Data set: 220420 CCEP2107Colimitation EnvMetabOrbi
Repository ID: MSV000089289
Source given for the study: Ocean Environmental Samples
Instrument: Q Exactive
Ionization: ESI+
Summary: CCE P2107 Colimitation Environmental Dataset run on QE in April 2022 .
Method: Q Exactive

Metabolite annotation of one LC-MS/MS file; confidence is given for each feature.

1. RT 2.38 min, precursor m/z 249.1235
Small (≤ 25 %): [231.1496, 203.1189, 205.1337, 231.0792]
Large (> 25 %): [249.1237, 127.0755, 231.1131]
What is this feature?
Peaks explained: 231.1131 C13H15N2O2+, 203.1189 C12H15N2O+, 127.0755 C7H11O2+. The ion is C13H17N2O3+. Estimated probability 0.99.

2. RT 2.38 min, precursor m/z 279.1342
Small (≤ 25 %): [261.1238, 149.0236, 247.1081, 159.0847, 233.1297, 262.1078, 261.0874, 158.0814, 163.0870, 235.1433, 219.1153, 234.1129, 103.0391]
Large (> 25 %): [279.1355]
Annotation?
The ion is C14H19N2O4+. Estimated probability 0.95.

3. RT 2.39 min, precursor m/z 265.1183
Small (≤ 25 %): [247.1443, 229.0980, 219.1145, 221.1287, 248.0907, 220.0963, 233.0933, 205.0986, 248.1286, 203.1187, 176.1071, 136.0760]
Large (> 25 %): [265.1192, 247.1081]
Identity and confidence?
The ion is C13H17N2O4+. Estimated probability 0.99.

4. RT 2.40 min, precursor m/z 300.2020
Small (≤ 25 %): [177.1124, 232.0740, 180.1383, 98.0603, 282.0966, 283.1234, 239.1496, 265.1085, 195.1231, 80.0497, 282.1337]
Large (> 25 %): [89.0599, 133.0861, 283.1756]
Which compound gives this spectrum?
Fragments: 283.1756 C12H27O7+, 133.0861 C6H13O3+, 89.0599 C4H9O2+. [M+NH4]+ of C12H26O7: Hexaethylene glycol, OCCOCCOCCOCCOCCOCCO. Estimated probability 0.93.
Structure candidates for C12H26O7 [M+NH4]+, most likely first: 0.93 Hexaethylene glycol, OCCOCCOCCOCCOCCOCCO | 0.07 something else

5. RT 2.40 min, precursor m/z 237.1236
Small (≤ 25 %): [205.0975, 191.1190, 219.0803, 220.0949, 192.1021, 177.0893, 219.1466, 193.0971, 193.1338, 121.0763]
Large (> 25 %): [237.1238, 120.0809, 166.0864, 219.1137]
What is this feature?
Assigned ions: 166.0864 C9H12NO2+, 120.0809 C8H10N+. The ion is C12H17N2O3+. Estimated probability 1.00.

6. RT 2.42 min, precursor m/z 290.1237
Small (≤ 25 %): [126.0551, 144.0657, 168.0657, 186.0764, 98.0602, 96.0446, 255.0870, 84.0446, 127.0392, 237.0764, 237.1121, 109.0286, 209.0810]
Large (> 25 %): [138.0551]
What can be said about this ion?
The ion is C12H20NO7+. Estimated probability 1.00.

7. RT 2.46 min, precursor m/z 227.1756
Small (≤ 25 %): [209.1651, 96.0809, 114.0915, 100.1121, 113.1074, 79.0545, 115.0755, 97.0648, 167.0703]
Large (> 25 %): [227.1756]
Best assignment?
Assigned ions: 209.1651 C12H21N2O+, 114.0915 C6H12NO+, 100.1121 C6H14N+, 96.0809 C6H10N+. The ion is C12H23N2O2+. Estimated probability 0.99.

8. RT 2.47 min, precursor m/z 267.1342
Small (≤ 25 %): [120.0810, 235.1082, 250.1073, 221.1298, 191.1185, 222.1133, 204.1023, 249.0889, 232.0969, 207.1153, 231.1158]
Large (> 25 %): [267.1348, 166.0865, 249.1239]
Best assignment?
The ion is C13H19N2O4+. Estimated probability 1.00.

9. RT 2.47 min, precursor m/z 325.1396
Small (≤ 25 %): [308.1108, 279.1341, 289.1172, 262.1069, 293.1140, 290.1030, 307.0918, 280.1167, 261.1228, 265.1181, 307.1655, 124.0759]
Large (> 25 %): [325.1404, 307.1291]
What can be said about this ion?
The ion is C15H21N2O6+. Estimated probability 0.99.

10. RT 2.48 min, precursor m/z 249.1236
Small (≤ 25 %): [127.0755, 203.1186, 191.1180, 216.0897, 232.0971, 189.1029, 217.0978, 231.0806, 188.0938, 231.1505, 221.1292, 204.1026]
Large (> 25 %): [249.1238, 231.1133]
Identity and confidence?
Fragment formulas: 232.0971 C13H14NO3+, 231.1133 C13H15N2O2+, 203.1186 C12H15N2O+, 191.1180 C11H15N2O+, 189.1029 C11H13N2O+, 127.0755 C7H11O2+. The ion is C13H17N2O3+. Estimated probability 1.00.

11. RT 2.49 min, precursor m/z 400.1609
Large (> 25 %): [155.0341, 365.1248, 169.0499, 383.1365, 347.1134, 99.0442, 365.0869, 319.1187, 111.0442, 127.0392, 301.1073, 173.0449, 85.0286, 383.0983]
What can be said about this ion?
C18H26NO9+; most likely C18H22O9 as [M+NH4]+. No structure assigned. Estimated probability 0.98.

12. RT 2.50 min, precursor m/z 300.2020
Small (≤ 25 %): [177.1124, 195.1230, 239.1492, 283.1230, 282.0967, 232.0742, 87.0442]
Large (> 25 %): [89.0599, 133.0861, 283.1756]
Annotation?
[M+NH4]+ of C12H26O7: Hexaethylene glycol, OCCOCCOCCOCCOCCOCCO. Estimated probability 0.95.
Structure candidates for C12H26O7 [M+NH4]+, most likely first: 0.95 Hexaethylene glycol, OCCOCCOCCOCCOCCOCCO | 0.05 something else

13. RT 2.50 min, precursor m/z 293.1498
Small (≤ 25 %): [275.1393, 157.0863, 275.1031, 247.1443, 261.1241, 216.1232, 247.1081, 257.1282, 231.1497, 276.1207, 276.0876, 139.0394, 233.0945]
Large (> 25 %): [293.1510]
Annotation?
The ion is C15H21N2O4+. Estimated probability 1.00.

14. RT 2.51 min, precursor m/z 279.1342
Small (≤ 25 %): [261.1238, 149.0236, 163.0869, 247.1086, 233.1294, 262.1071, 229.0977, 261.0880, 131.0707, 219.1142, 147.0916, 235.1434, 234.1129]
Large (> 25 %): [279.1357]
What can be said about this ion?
Assigned ions: 261.1238 C14H17N2O3+, 149.0236 C8H5O3+. The ion is C14H19N2O4+. Estimated probability 0.95.

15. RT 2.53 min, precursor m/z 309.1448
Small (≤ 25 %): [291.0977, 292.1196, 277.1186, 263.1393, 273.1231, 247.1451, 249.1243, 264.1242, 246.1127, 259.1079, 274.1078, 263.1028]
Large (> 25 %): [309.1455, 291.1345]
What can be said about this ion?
Fragment formulas: 291.1345 C15H19N2O4+, 277.1186 C14H17N2O4+, 263.1393 C14H19N2O3+. The ion is C15H21N2O5+. Estimated probability 1.00.

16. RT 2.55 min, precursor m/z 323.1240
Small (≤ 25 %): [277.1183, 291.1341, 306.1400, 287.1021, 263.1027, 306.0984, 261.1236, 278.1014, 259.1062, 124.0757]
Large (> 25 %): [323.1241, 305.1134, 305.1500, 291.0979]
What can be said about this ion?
Fragments: 305.1134 C15H17N2O5+, 291.0979 C14H15N2O5+, 287.1021 C15H15N2O4+, 277.1183 C14H17N2O4+. The ion is C15H19N2O6+. Estimated probability 0.99.

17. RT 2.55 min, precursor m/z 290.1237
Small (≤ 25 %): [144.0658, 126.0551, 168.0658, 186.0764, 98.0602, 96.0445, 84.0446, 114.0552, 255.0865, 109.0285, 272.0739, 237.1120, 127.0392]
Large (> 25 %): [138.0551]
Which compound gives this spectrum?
Fragment formulas: 168.0658 C8H10NO3+, 144.0658 C6H10NO3+, 138.0551 C7H8NO2+, 126.0551 C6H8NO2+. The ion is C12H20NO7+. Estimated probability 1.00.

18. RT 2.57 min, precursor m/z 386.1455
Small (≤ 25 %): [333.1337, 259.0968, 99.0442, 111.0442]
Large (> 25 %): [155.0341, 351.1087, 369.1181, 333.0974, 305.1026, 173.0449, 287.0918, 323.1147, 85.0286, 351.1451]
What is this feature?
C17H24NO9+; most likely C17H20O9 as [M+NH4]+. No structure assigned. Estimated probability 0.98.

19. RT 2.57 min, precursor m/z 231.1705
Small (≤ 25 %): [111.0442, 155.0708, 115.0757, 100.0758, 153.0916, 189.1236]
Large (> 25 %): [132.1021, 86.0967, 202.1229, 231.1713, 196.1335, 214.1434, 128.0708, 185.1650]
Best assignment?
C11H23N2O3+; most likely C11H22N2O3 as [M+H]+. No structure assigned. Estimated probability 0.97.
Structure candidates for C11H22N2O3 [M+H]+, most likely first: 0.08 2-(5-aminopentanoylamino)-4-methylpentanoic acid, CC(C)CC(NC(=O)CCCCN)C(=O)O | 0.05 2-(4-aminopentanoylamino)-3-methylpentanoic acid, CCC(C)C(NC(=O)CCC(C)N)C(=O)O | 0.87 something else

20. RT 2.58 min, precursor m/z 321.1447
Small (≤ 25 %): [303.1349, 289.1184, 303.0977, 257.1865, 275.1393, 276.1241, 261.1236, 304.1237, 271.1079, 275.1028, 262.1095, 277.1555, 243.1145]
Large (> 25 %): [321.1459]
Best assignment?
The ion is C16H21N2O5+. Estimated probability 1.00.
